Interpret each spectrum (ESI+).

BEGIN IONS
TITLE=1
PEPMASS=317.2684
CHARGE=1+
55.055 23
57.070 22
67.055 21
69.070 83
71.086 13
81.070 52 C6H9+
83.086 82 C6H11+
93.070 17 C7H9+
95.086 60 C7H11+
97.101 100 C7H13+
107.086 18 C8H11+
109.101 33 C8H13+
111.117 49 C8H15+
119.086 16 C9H11+
121.101 29 C9H13+
123.117 21 C9H15+
125.132 12 C9H17+
133.101 24 C10H13+
135.117 29 C10H15+
137.096 11 C9H13O+
147.117 23 C11H15+
149.133 30 C11H17+
151.112 11 C10H15O+
153.127 10
161.133 20 C12H17+
163.148 20 C12H19+
165.128 13 C11H17O+
175.148 17
179.143 11
180.102 23
189.164 11
245.226 38 C18H29+ loss of H8O4
246.230 10
263.237 48 C18H31O+ loss of 3 H2O
264.240 12
281.247 33 C18H33O2+ loss of 2 H2O
END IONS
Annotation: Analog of 8-hydroxy-8-(3-octyloxiran-2-yl)octanoic acid (CCCCCCCCC1OC1C(O)CCCCCCC(=O)O); mass difference +2.0157, +H2. So [M+H]+ of C18H36O4. The scaffold is a hypothesis. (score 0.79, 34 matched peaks). Eluted at 4.5 min.

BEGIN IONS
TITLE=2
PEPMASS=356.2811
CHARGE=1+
60.081 10 C3H10N+
81.070 29 C6H9+
83.086 9 C6H11+
85.029 100 C4H5O2+
90.977 11
93.070 15 C7H9+
95.086 32 C7H11+
105.070 14 C8H9+
107.086 25 C8H11+
109.101 27 C8H13+
119.086 17 C9H11+
121.101 28 C9H13+
133.101 19 C10H13+
135.117 30 C10H15+
145.101 10 C11H13+
147.117 28 C11H15+
149.133 18 C11H17+
159.117 12 C12H15+
161.133 26 C12H17+
163.148 14 C12H19+
175.148 21 C13H19+
181.123 9 C11H17O2+
187.149 10 C14H19+
189.164 13 C14H21+
195.138 11 C12H19O2+
201.164 22
203.179 8
215.180 21
221.154 8
229.195 11 C17H25+
243.211 17 C18H27+
247.169 13
261.185 28 C17H25O2+ loss of C3H13NO2
275.201 11 C18H27O2+ loss of C2H11NO2
339.267 10
356.280 53 C20H38NO4+ (precursor)
END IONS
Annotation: Fragments are those of a acylcarnitine. Mass fits CAR 13:1, C20H37NO4, as [M+H]+. Eluted at 4.6 min.

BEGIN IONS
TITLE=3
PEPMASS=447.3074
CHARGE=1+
60.081 4
67.055 3
69.034 7 C4H5O+
69.070 6 C5H9+
81.070 12 C6H9+
85.028 18 C4H5O2+
85.065 3
86.032 3
93.070 4
95.085 12 C7H11+
97.065 3
107.085 15 C8H11+
109.101 12 C8H13+
119.086 100 C9H11+
120.089 15
121.101 12 C9H13+
133.065 18 C9H9O+
133.101 3
134.027 3
135.080 27 C9H11O+
136.084 4
139.112 3
145.102 4
147.117 4
163.112 3
227.128 13 C12H19O4+
245.138 27 C12H21O5+
253.195 11 C19H25+
269.191 9 C19H25O+
271.206 14 C19H27O+
285.242 3
287.201 14 C19H27O2+
289.224 3
405.202 11
429.299 4
447.304 12
END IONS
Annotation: The ion is C27H43O5+. Estimated probability 0.92. Eluted at 4.8 min.

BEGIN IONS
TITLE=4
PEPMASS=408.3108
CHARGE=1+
81.070 5 C6H9+
84.081 44
93.070 3
95.086 7 C7H11+
105.070 3
107.085 5 C8H11+
109.101 5 C8H13+
113.000 3
119.086 4
121.101 6 C9H13+
130.086 6
133.101 4
135.117 4 C10H15+
145.101 3
147.116 4
159.117 5 C12H15+
161.133 4 C12H17+
169.026 4
173.133 3
175.147 3
185.132 3
199.148 3
201.164 3
213.164 7 C16H21+
227.180 4
229.159 3
285.221 3
319.242 8 C24H31+ loss of H11NO4
337.252 41 C24H33O+ loss of H9NO3
338.256 12
346.311 3
355.263 100 C24H35O2+ loss of 2 H2O + NH3
356.267 28
373.274 41 C24H37O3+ loss of H2O + NH3
374.278 12
408.312 11 C24H42NO4+ (precursor)
END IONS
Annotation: The ion is C24H42NO4+. Estimated probability 1.00. Eluted at 5.0 min.

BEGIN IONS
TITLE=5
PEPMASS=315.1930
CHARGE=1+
55.055 2 C4H7+
57.034 1 C3H5O+
57.071 4 C4H9+
67.055 4 C5H7+
69.070 5 C5H9+
71.086 2 C5H11+
76.040 9
81.070 11 C6H9+
83.086 5 C6H11+
85.101 1 C6H13+
87.044 1 C4H7O2+
93.070 2 C7H9+
95.086 9 C7H11+
107.086 4 C8H11+
109.101 6 C8H13+
111.080 2 C7H11O+
111.117 1 C8H15+
117.040 1
121.101 6 C9H13+
123.081 1 C8H11O+
123.117 4 C9H15+
133.102 2 C10H13+
135.116 4 C10H15+
147.117 2 C11H15+
149.060 1 C9H9O2+
149.133 2 C11H17+
150.136 1
162.137 1
173.133 1 C13H17+
175.146 1
187.112 6 C13H15O+
223.206 1 C15H27O+ loss of C3HNaO2
252.241 1
279.231 5
298.238 2
315.193 100 C18H28NaO3+ (precursor)
END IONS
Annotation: The ion is C18H28NaO3+. This ion alone may not settle the call. Estimated probability 0.97. Eluted at 5.1 min.

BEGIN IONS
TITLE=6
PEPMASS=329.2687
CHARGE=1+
55.055 13 C4H7+
67.055 53 C5H7+
69.070 24 C5H9+
71.049 12 C4H7O+
79.054 11 C6H7+
81.070 100 C6H9+
83.086 21 C6H11+
85.065 10 C5H9O+
93.070 21 C7H9+
95.086 97 C7H11+
97.065 10 C6H9O+
97.101 16 C7H13+
105.070 11 C8H9+
107.086 21 C8H11+
109.101 71 C8H13+
119.086 14 C9H11+
121.101 36 C9H13+
123.117 36 C9H15+
125.096 16 C8H13O+
131.086 11 C10H11+
133.101 16 C10H13+
135.117 24 C10H15+
137.133 16 C10H17+
139.112 9 C9H15O+
145.101 10 C11H13+
147.117 18 C11H15+
149.133 13 C11H17+
159.117 9 C12H15+
161.133 20 C12H17+
173.117 12
173.133 9 C13H17+
243.211 19
261.221 38 C18H29O+ loss of CH8O3
279.231 86 C18H31O2+ loss of CH6O2
280.235 22
297.242 11
END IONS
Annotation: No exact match. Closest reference: FA 18:1;O2 ([M+H]+ 315.2530), shifted by +14.0157 (+CH2). That gives C19H36O4 ([M+H]+). Suggests one more CH2 (methylated form or homolog). The link is tentative. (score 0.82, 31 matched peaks). Eluted at 5.2 min.

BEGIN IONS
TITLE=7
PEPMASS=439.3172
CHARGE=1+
69.070 15 C5H9+
81.070 24 C6H9+
93.070 16 C7H9+
95.086 40 C7H11+
97.065 24 C6H9O+
105.070 16 C8H9+
107.086 31 C8H11+
109.101 33 C8H13+
111.081 44 C7H11O+
119.086 31 C9H11+
121.101 43 C9H13+
123.080 54 C8H11O+
133.101 27 C10H13+
135.117 21 C10H15+
145.101 26 C11H13+
147.117 26 C11H15+
149.133 21 C11H17+
157.101 12 C12H13+
159.117 32 C12H15+
161.133 28 C12H17+
163.148 14 C12H19+
173.133 31 C13H17+
175.148 25 C13H19+
177.164 28 C13H21+
185.133 14 C14H17+
187.148 25 C14H19+
189.164 20 C14H21+
191.143 14 C13H19O+
199.148 19 C15H19+
201.164 19 C15H21+
266.284 100 C18H36N+
267.287 25
284.295 45 C18H38NO+
420.287 18
421.308 25 C24H41N2O4+ loss of H2O
439.316 25 C24H43N2O5+ (precursor)
END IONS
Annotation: The ion is best explained as C24H43N2O5+. Eluted at 5.2 min.

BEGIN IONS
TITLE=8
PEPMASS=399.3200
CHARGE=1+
55.055 7 C4H7+
57.070 15 C4H9+
60.081 12 C3H10N+
69.070 7 C5H9+
72.081 16 C4H10N+
81.070 19 C6H9+
83.086 11 C6H11+
85.029 100 C4H5O2+
93.070 9 C7H9+
95.086 24 C7H11+
97.101 8 C7H13+
101.096 6 C6H13O+
105.070 5 C8H9+
107.086 11 C8H11+
109.101 20 C8H13+
118.086 13 C5H12NO2+
119.085 8 C9H11+
121.101 14 C9H13+
123.117 7 C9H15+
133.101 9 C10H13+
135.117 21 C10H15+
147.117 13 C11H15+
149.133 15 C11H17+
151.076 10 C9H11O2+
161.133 14 C12H17+
163.148 7 C12H19+
175.148 10 C13H19+
189.164 10 C14H21+
199.073 12
201.164 6 C15H21+
203.180 6 C15H23+
215.180 8 C16H23+
249.185 6
323.273 7
359.295 16
399.326 26 C22H43N2O4+ (precursor)
END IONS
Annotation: Formula only (level 4): C22H42N2O4, [M+H]+. Eluted at 5.3 min.

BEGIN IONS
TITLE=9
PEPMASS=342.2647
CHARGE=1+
55.018 24 C3H3O+
55.055 25 C4H7+
57.070 18 C4H9+
67.055 18 C5H7+
69.070 37 C5H9+
71.086 22 C5H11+
81.070 40 C6H9+
83.086 28 C6H11+
85.076 37
86.060 100
93.070 21 C7H9+
95.086 45 C7H11+
97.101 33 C7H13+
103.087 59
107.086 19 C8H11+
109.101 31 C8H13+
111.117 15 C8H15+
118.968 16
119.086 15 C9H11+
121.101 13 C9H13+
125.096 86 C8H13O+
133.101 29 C10H13+
135.117 13 C10H15+
137.096 14 C9H13O+
139.988 13
141.983 33
149.133 16 C11H17+
151.112 24 C10H15O+
161.132 14 C12H17+
175.148 14 C13H19+
177.127 13 C12H17O+
219.175 13
234.198 13 C16H26O+•
275.200 23 C18H27O2+ loss of CH9NO2
282.279 14
307.227 14 C19H31O3+ loss of H2O + NH3
END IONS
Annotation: The ion is C19H36NO4+. Estimated probability 0.99. Eluted at 5.5 min.

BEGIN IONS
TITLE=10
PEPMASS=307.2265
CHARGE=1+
55.055 24 C4H7+
57.034 24 C3H5O+
57.070 29
67.055 24 C5H7+
69.070 22 C5H9+
71.086 21
79.055 33 C6H7+
81.070 61 C6H9+
83.086 18 C6H11+
90.977 51
91.054 34 C7H7+
93.070 55 C7H9+
95.086 37 C7H11+
97.065 19 C6H9O+
97.101 21 C7H13+
105.070 22 C8H9+
107.049 17 C7H7O+
107.086 38 C8H11+
109.065 24 C7H9O+
109.101 25 C8H13+
117.070 21 C9H9+
119.086 48 C9H11+
121.101 21 C9H13+
125.096 29 C8H13O+
131.086 23 C10H11+
133.101 39 C10H13+
135.117 16 C10H15+
145.101 18 C11H13+
147.117 25 C11H15+
149.096 27 C10H13O+
149.133 16 C11H17+
159.117 22 C12H15+
219.175 100
220.177 19
257.190 18
275.200 75 C18H27O2+ loss of CH4O
END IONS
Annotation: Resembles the [M+H-H2O]+ spectrum of FA 18:3;O2 (m/z 293.2111); the precursor differs by +CH2. That gives C19H31O3+. The scaffold is a hypothesis. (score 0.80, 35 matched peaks). Eluted at 5.5 min.

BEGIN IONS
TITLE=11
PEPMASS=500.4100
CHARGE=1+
73.029 18 C3H5O2+
81.070 39 C6H9+
93.070 19 C7H9+
95.086 93 C7H11+
107.085 40 C8H11+
109.101 68 C8H13+
111.080 40 C7H11O+
119.086 30 C9H11+
121.101 40 C9H13+
123.117 27 C9H15+
133.101 30 C10H13+
135.117 58 C10H15+
147.117 24 C11H15+
149.133 46 C11H17+
161.133 46 C12H17+
163.148 63 C12H19+
175.148 37 C13H19+
177.164 34 C13H21+
187.148 18 C14H19+
189.164 48 C14H21+
191.179 27 C14H23+
195.175 21 C13H23O+
201.164 29 C15H21+
203.180 59 C15H23+
207.175 24 C14H23O+
215.180 38 C16H23+
217.196 29 C16H25+
219.174 29 C15H23O+
221.190 35 C15H25O+
229.196 31 C17H25+
233.191 19 C16H25O+
247.206 42 C17H27O+
423.362 100 C30H47O+ loss of C2H7NO2
424.365 28
441.373 72 C30H49O2+ loss of C2H5NO
442.377 33
END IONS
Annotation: Tentative composition C32H54NO3+. Estimated probability 0.76. Eluted at 5.5 min.

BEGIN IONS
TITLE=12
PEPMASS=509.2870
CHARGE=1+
57.070 8 C4H9+
67.055 2 C5H7+
69.070 2 C5H9+
71.086 7 C5H11+
73.029 6 C3H5O2+
81.070 5 C6H9+
83.086 2 C6H11+
85.101 2 C6H13+
89.060 12
93.070 4 C7H9+
95.086 6 C7H11+
97.101 2 C7H13+
99.080 2 C6H11O+
101.060 2 C5H9O2+
104.107 4
107.086 2 C8H11+
109.101 4 C8H13+
117.070 1 C9H9+
119.086 2 C9H11+
121.101 2 C9H13+
131.085 2 C10H11+
133.086 5
133.102 1 C10H13+
135.117 5 C10H15+
147.117 2 C11H15+
159.117 2 C12H15+
161.133 2 C12H17+
165.091 4 C10H13O2+
177.113 1
189.164 2 C14H21+
199.149 1 C15H19+
215.180 1 C16H23+
283.173 2
365.321 2
465.384 2
509.287 100 C29H42NaO6+ (precursor)
END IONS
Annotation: The ion is C29H42NaO6+. Likely class: Prenol lipids. This ion alone may not settle the call. Estimated probability 0.98. Eluted at 5.6 min.

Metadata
Species: Mus musculus
Instrument: Q Exactive
Study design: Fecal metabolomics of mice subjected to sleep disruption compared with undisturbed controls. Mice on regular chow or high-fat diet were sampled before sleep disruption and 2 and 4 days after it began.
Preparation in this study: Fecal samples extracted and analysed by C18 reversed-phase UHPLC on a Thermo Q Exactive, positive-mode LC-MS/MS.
Run details: time: day 2 of sleep disruption; material: feces; medium: regular chow diet; strain: C57BL/6N; latitude and longitude as deposited: 42.06 N, 87.67 W; method: C18 RP UHPLC, Q Exactive, positive mode; treatment: sleep disruption
Dataset: ONR MouseStudy
